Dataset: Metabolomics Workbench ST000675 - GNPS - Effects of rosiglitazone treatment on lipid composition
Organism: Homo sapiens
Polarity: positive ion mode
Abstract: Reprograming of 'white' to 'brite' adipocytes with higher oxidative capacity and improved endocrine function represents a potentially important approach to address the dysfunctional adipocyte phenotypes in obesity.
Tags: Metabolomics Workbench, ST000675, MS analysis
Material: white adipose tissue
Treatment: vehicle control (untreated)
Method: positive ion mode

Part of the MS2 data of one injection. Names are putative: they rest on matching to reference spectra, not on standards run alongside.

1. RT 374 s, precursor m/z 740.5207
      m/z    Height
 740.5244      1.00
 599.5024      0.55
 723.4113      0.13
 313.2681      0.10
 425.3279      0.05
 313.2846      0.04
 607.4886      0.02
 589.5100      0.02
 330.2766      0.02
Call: [M+H]+ of PE 36:4, C41H74NO8P (rule-based lipid annotation).
Fragment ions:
- 425.3279 C25H45O5+
- 599.5024 C39H67O4+
- 740.5244 C41H75NO8P+ precursor

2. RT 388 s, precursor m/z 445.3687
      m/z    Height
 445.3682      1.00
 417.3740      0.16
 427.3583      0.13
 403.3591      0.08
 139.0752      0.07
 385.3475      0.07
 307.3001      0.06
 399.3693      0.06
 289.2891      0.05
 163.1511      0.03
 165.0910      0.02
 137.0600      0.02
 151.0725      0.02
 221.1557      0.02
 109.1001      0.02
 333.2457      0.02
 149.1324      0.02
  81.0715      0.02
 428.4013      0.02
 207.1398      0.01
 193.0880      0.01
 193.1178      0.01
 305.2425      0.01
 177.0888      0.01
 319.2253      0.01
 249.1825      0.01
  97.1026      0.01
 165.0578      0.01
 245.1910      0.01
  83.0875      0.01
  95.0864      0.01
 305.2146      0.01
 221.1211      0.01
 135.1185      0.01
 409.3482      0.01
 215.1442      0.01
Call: Composition C29H49O3+; not identified further. Confidence 0.96.
Fragment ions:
- 81.0715 C6H9+
- 95.0864 C7H11+
- 97.1026 C7H13+
- 109.1001 C8H13+
- 135.1185 C10H15+
- 137.0600 C8H9O2+
- 139.0752 C8H11O2+
- 149.1324 C11H17+
- 165.0910 C10H13O2+
- 193.0880 C11H13O3+
- 207.1398 C13H19O2+
- 215.1442 C15H19O+
- 221.1557 C14H21O2+
- 245.1910 C17H25O+
- 289.2891 C21H37+
- 305.2146 C19H29O3+
- 307.3001 C21H39O+
- 319.2253 C20H31O3+
- 333.2457 C21H33O3+
- 385.3475 C27H45O+
- 403.3591 C27H47O2+
- 409.3482 C29H45O+
- 417.3740 C28H49O2+
- 427.3583 C29H47O2+
- 445.3682 C29H49O3+ precursor

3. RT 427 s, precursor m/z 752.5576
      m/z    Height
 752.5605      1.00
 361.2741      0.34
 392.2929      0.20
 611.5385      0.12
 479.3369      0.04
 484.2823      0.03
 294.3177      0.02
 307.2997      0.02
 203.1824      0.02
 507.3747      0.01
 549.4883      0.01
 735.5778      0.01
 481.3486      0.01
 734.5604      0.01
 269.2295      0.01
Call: Lipid PE O-38:5 (C43H78NO7P, [M+H]+); chains and positions are not fixed. Confidence 0.98.
Fragment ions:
- 294.3177 C20H40N+
- 307.2997 C21H39O+
- 361.2741 C23H37O3+
- 484.2823 C25H43NO6P+
- 611.5385 C41H71O3+
- 752.5605 C43H79NO7P+ precursor

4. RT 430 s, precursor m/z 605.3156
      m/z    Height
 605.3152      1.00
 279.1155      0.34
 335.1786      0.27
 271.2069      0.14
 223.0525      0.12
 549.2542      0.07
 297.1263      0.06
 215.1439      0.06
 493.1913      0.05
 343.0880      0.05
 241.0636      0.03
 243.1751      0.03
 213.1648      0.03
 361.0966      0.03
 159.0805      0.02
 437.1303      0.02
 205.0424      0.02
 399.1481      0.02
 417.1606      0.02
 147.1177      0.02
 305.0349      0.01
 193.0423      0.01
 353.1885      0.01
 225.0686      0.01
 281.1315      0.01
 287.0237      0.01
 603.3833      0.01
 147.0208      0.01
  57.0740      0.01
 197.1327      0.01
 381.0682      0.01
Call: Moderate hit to Bis (2,4-di-tert-butylphenyl) pentaerythritol diphosphite, CC(C)(C)c1ccc(OP2OCC3(CO2)COP(Oc2ccc(C(C)(C)C)cc2C(C)(C)C)OC3)c(C(C)(C)C)c1; C33H50O6P2 as [M+H]+. The formula is firmer than the structure.
Fragment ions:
- 159.0805 C11H11O+
- 213.1648 C16H21+
- 215.1439 C15H19O+
- 243.1751 C17H23O+
- 271.2069 C19H27O+
- 605.3152 C33H51O6P2+ precursor

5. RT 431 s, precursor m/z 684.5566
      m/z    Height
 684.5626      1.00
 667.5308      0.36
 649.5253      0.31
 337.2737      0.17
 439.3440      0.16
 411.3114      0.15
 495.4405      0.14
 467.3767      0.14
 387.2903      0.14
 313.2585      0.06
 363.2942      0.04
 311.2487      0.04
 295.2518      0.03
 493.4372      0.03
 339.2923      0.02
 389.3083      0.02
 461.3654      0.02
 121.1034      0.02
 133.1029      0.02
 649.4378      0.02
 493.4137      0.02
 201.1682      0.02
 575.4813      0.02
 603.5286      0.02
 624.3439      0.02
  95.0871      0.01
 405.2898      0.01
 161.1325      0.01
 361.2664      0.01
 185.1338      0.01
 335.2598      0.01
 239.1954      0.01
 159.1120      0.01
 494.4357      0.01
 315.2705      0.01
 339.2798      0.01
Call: Composition C43H74NO5+; not identified further. Confidence 0.95.
Fragment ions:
- 95.0871 C7H11+
- 133.1029 C10H13+
- 337.2737 C21H37O3+
- 387.2903 C25H39O3+
- 389.3083 C25H41O3+
- 411.3114 C24H43O5+
- 439.3440 C26H47O5+
- 461.3654 C29H49O4+
- 493.4372 C35H57O+
- 495.4405 C31H59O4+
- 575.4813 C40H63O2+
- 649.5253 C43H69O4+
- 667.5308 C43H71O5+
- 684.5626 C43H74NO5+ precursor

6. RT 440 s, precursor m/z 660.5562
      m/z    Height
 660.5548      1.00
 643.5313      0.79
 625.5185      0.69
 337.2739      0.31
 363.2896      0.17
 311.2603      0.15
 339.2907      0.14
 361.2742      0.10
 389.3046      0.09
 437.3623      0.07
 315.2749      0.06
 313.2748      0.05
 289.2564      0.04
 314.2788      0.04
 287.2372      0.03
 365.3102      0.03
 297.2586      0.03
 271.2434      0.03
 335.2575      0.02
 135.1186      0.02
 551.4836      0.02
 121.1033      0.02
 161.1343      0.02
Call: diacylglycerol; DG 38:5; C41H70O5; [M+NH4]+.
Fragment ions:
- 287.2372 C20H31O+
- 311.2603 C19H35O3+
- 313.2748 C19H37O3+
- 337.2739 C21H37O3+
- 339.2907 C21H39O3+
- 361.2742 C23H37O3+
- 363.2896 C23H39O3+
- 389.3046 C25H41O3+
- 437.3623 C27H49O4+
- 625.5185 C41H69O4+
- 643.5313 C41H71O5+
- 660.5548 C41H74NO5+ precursor

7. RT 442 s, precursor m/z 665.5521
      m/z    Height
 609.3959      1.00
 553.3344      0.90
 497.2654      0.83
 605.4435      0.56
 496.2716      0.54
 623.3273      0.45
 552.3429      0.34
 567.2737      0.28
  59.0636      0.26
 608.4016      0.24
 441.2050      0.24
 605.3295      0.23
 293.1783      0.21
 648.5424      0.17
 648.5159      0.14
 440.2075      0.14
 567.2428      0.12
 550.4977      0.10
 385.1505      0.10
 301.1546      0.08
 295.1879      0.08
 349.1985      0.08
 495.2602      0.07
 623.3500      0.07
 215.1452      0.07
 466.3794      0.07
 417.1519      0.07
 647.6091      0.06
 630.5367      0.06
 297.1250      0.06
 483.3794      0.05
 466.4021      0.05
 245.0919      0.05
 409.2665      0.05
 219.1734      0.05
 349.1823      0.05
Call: Unassigned.

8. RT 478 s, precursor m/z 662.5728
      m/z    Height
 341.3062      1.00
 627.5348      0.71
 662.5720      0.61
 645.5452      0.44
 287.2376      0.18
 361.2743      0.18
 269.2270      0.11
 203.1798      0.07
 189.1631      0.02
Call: DG 18:0_20:4, C41H72O5, [M+NH4]+; diacylglycerol by its class-specific fragments.
Fragment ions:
- 203.1798 C15H23+
- 269.2270 C20H29+
- 287.2376 C20H31O+
- 341.3062 C21H41O3+
- 361.2743 C23H37O3+
- 627.5348 C41H71O4+
- 645.5452 C41H73O5+
- 662.5720 C41H76NO5+ precursor

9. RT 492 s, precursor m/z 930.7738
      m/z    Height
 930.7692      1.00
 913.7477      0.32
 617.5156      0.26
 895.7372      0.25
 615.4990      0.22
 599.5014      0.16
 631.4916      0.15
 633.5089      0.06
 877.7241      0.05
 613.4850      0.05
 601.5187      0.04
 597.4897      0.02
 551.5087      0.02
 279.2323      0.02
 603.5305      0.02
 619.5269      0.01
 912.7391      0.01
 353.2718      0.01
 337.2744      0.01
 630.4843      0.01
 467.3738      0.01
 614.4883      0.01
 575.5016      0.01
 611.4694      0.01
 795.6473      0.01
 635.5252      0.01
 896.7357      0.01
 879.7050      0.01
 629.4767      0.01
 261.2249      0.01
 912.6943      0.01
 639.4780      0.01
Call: Best ion formula, uncertain: C57H104NO8+.
Fragment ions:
- 279.2323 C18H31O2+
- 551.5087 C35H67O4+
- 597.4897 C39H65O4+
- 599.5014 C39H67O4+
- 601.5187 C39H69O4+
- 603.5305 C39H71O4+
- 613.4850 C39H65O5+
- 615.4990 C39H67O5+
- 617.5156 C39H69O5+
- 631.4916 C39H67O6+
- 633.5089 C39H69O6+
- 877.7241 C57H97O6+
- 895.7372 C57H99O7+
- 913.7477 C57H101O8+
- 930.7692 C57H104NO8+ precursor

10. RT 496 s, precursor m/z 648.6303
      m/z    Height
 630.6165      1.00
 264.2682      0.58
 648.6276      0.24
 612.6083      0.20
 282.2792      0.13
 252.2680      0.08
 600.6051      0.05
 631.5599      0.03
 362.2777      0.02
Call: Level 3: Cer 18:1;O2/24:1 | C42H81NO3 | [M+H]+.
Fragment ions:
- 252.2680 C17H34N+
- 264.2682 C18H34N+
- 282.2792 C18H36NO+
- 600.6051 C41H78NO+
- 612.6083 C42H78NO+
- 630.6165 C42H80NO2+
- 648.6276 C42H82NO3+ precursor

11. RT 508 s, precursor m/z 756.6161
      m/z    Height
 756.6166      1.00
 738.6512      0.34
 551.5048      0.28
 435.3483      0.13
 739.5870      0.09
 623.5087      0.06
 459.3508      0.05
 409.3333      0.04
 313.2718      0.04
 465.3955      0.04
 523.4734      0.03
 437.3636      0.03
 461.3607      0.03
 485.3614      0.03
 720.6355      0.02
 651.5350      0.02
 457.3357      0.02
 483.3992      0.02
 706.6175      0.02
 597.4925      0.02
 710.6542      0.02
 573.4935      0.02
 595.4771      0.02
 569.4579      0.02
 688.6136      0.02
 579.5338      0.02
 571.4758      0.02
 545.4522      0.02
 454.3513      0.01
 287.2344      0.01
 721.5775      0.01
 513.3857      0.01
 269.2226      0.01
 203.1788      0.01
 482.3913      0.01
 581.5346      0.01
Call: [M+NH4]+ of TG 44:6, C47H78O6 (rule-based lipid annotation).
Fragment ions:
- 287.2344 C20H31O+
- 313.2718 C19H37O3+
- 409.3333 C25H45O4+
- 435.3483 C27H47O4+
- 437.3636 C27H49O4+
- 454.3513 C26H48NO5+
- 457.3357 C29H45O4+
- 459.3508 C29H47O4+
- 461.3607 C29H49O4+
- 465.3955 C29H53O4+
- 485.3614 C31H49O4+
- 523.4734 C33H63O4+
- 545.4522 C35H61O4+
- 551.5048 C35H67O4+
- 569.4579 C37H61O4+
- 571.4758 C37H63O4+
- 573.4935 C37H65O4+
- 579.5338 C37H71O4+
- 595.4771 C39H63O4+
- 597.4925 C39H65O4+
- 623.5087 C41H67O4+
- 651.5350 C43H71O4+
- 739.5870 C47H79O6+
- 756.6166 C47H82NO6+ precursor

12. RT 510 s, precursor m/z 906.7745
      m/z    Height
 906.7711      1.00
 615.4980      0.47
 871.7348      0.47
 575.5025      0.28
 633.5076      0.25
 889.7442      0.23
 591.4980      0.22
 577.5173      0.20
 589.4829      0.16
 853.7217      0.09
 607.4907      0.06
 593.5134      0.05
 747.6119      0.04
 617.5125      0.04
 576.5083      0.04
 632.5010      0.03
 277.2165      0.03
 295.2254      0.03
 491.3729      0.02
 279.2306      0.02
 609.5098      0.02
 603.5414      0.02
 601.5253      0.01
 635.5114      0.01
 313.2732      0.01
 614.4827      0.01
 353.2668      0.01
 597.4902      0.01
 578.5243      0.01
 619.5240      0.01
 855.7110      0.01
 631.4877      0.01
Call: Level 3: C55H100O8 | [M+NH4]+ | TG 52:3;O2 or isomer.
Fragment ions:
- 277.2165 C18H29O2+
- 295.2254 C18H31O3+
- 313.2732 C19H37O3+
- 575.5025 C37H67O4+
- 577.5173 C37H69O4+
- 589.4829 C37H65O5+
- 607.4907 C37H67O6+
- 617.5125 C39H69O5+
- 747.6119 C46H83O7+
- 853.7217 C55H97O6+
- 906.7711 C55H104NO8+ precursor

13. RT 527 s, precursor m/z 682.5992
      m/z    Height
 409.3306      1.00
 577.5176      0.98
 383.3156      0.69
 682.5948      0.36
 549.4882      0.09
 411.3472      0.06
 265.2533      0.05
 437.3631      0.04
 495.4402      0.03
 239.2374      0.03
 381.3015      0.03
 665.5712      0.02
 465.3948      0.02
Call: Lipid: TG 38:1 (C41H76O6, [M+NH4]+).
Fragment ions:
- 265.2533 C18H33O+
- 383.3156 C23H43O4+
- 409.3306 C25H45O4+
- 411.3472 C25H47O4+
- 549.4882 C35H65O4+
- 577.5176 C37H69O4+
- 682.5948 C41H80NO6+ precursor

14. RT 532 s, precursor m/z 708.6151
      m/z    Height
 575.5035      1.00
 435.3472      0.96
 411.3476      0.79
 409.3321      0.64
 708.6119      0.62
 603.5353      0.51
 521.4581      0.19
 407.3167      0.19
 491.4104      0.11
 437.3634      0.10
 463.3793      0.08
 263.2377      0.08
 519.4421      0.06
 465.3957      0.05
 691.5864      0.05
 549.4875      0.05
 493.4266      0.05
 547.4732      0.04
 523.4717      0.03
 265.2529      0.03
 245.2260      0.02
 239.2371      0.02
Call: Level 3: TG 40:2 | C43H78O6 | [M+NH4]+. Only the total of carbons and double bonds is known.
Fragment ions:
- 263.2377 C18H31O+
- 407.3167 C25H43O4+
- 409.3321 C25H45O4+
- 411.3476 C25H47O4+
- 435.3472 C27H47O4+
- 437.3634 C27H49O4+
- 463.3793 C29H51O4+
- 465.3957 C29H53O4+
- 491.4104 C31H55O4+
- 493.4266 C31H57O4+
- 519.4421 C33H59O4+
- 521.4581 C33H61O4+
- 547.4732 C35H63O4+
- 549.4875 C35H65O4+
- 575.5035 C37H67O4+
- 603.5353 C39H71O4+
- 691.5864 C43H79O6+
- 708.6119 C43H82NO6+ precursor

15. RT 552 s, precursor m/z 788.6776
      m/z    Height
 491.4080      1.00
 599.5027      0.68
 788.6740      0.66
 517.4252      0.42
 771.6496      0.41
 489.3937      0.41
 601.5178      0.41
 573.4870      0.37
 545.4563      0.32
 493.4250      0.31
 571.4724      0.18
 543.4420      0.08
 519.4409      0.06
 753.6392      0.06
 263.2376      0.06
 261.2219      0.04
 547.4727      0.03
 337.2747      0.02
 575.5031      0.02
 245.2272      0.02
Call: [M+NH4]+ of TG 46:4, C49H86O6 (rule-based lipid annotation).
Fragment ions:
- 263.2376 C18H31O+
- 489.3937 C31H53O4+
- 491.4080 C31H55O4+
- 493.4250 C31H57O4+
- 517.4252 C33H57O4+
- 519.4409 C33H59O4+
- 543.4420 C35H59O4+
- 545.4563 C35H61O4+
- 571.4724 C37H63O4+
- 573.4870 C37H65O4+
- 599.5027 C39H67O4+
- 601.5178 C39H69O4+
- 753.6392 C49H85O5+
- 771.6496 C49H87O6+
- 788.6740 C49H90NO6+ precursor

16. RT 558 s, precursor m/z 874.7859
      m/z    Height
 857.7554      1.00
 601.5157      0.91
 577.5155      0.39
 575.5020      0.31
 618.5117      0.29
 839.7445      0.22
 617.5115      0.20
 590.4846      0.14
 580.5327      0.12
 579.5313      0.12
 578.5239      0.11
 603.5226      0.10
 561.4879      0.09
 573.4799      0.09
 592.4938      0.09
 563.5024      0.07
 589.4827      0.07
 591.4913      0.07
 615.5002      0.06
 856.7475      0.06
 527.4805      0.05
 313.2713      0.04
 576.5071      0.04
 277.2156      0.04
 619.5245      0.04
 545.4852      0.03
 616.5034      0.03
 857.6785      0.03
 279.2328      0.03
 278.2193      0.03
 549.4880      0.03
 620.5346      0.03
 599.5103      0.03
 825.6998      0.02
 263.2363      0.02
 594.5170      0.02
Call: Composition C55H104NO6+; not identified further. Confidence 0.98.
Fragment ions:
- 313.2713 C19H37O3+
- 527.4805 C36H63O2+
- 561.4879 C36H65O4+
- 563.5024 C36H67O4+
- 575.5020 C37H67O4+
- 577.5155 C37H69O4+
- 579.5313 C37H71O4+
- 580.5327 C36H70NO4+
- 589.4827 C37H65O5+
- 590.4846 C36H64NO5+
- 592.4938 C36H66NO5+
- 601.5157 C39H69O4+
- 617.5115 C39H69O5+
- 618.5117 C38H68NO5+
- 839.7445 C55H99O5+
- 857.7554 C55H101O6+

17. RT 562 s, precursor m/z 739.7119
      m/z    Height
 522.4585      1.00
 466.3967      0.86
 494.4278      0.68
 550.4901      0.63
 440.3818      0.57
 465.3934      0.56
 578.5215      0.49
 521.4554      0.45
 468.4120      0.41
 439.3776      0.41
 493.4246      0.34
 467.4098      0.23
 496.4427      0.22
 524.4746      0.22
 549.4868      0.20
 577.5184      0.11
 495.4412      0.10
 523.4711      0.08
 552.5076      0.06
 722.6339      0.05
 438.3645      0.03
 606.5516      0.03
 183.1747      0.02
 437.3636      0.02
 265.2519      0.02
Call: Unknown.

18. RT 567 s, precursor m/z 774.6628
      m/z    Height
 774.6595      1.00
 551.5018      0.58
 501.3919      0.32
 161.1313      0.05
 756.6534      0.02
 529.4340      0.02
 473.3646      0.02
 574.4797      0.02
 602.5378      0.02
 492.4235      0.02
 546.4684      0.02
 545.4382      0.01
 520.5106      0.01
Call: Ion C48H88NO6+, likely [M+NH4]+ of C48H84O6; structure open. Confidence 0.93.
Fragment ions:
- 161.1313 C12H17+
- 501.3919 C32H53O4+
- 551.5018 C35H67O4+
- 756.6534 C48H86NO5+
- 774.6595 C48H88NO6+ precursor
Chance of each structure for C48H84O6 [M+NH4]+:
- CCCCCCCCCCCCCCCC(=O)OCC(COC(=O)CCCCCCCCCCCCCCC)OC(=O)C(C)c1ccc(CC(C)C)cc1 0.30
- CCCCCCCCCCCCCCCC(=O)OCC(COC(=O)C(C)c1ccc(CC(C)C)cc1)OC(=O)CCCCCCCCCCCCCCC (in silico) 0.05
- something else 0.65
